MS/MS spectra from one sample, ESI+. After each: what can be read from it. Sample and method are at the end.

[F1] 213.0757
* 111.0438 [12] <C6H7O2+>
* 121.0279 [100] <C7H5O2+ (loss of C3H8O3)>
* 147.0441 [5] <C9H7O2+ (loss of CH6O3)>
* 167.0343 [6]
* 169.9876 [5]
Annotation?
Likely formula C10H12O5 ([M+H]+, ion C10H13O5+). Estimated probability 0.97. It comes off at 377 s.
Chance of each structure for C10H12O5 [M+H]+: 2,3-dihydroxypropyl 2-hydroxybenzoate, O=C(OCC(O)CO)c1ccccc1O, p=0.10; 2,3-dihydroxypropyl 4-hydroxybenzoate, O=C(OCC(O)CO)c1ccc(O)cc1, p=0.04; none of these, p=0.86

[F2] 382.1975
* 86.0960 [100] <C5H12N+>
* 120.0803 [2]
* 135.0443 [3]
* 139.0387 [5] <C7H7O3+>
* 152.0704 [42] <C8H10NO2+>
* 157.1334 [76] <C8H17N2O+>
* 181.0496 [27] <C9H9O4+>
* 185.1281 [2]
* 198.0761 [18] <C9H12NO4+>
Identity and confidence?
Likely formula C18H27N3O6 ([M+H]+, ion C18H28N3O6+). Estimated probability 1.00. It comes off at 383 s.

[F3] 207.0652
* 85.0279 [14] <C4H5O2+>
* 91.0541 [3]
* 105.0693 [14] <C8H9+>
* 111.0436 [5] <C6H7O2+ (loss of C5H4O2)>
* 115.0536 [4] <C9H7+ (loss of C2H4O4)>
* 121.0279 [100] <C7H5O2+ (loss of C4H6O2)>
* 133.0643 [56] <C9H9O+ (loss of C2H2O3)>
* 139.9553 [3]
* 147.0444 [3]
* 161.0594 [27] <C10H9O2+ (loss of CH2O2)>
* 163.0001 [3]
* 171.0549 [7]
* 179.0697 [3]
* 180.8507 [3]
* 196.2249 [3]
* 207.0649 [6] <C11H11O4+ precursor>
Best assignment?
Ion formula C11H11O4+; adduct and structure open. Estimated probability 1.00. It comes off at 389 s.

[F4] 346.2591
* 86.0960 [100] <C5H12N+>
* 199.1804 [12]
* 215.1384 [9]
* 327.2263 [5]
What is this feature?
Ion formula C18H36NO5+; adduct and structure open. Estimated probability 0.90. It comes off at 390 s.

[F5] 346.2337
* 80.9552 [3]
* 86.0959 [100] <C5H12N+>
* 130.0497 [3]
* 195.8181 [3]
* 198.0109 [3]
* 199.1802 [17] <C11H23N2O+>
* 215.1391 [5] <C10H19N2O3+>
* 259.2536 [3]
What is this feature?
Likely formula C16H31N3O5 ([M+H]+, ion C16H32N3O5+). Likely class: Polypeptides. Estimated probability 0.97. It comes off at 391 s.

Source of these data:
Mass spectrometer: Orbitrap Fusion
This injection: run type: pooled QC; method: HSS T3 reversed-phase LC, positive ESI, Orbitrap Fusion
Study: Sorghum Root Metabolomics
Repository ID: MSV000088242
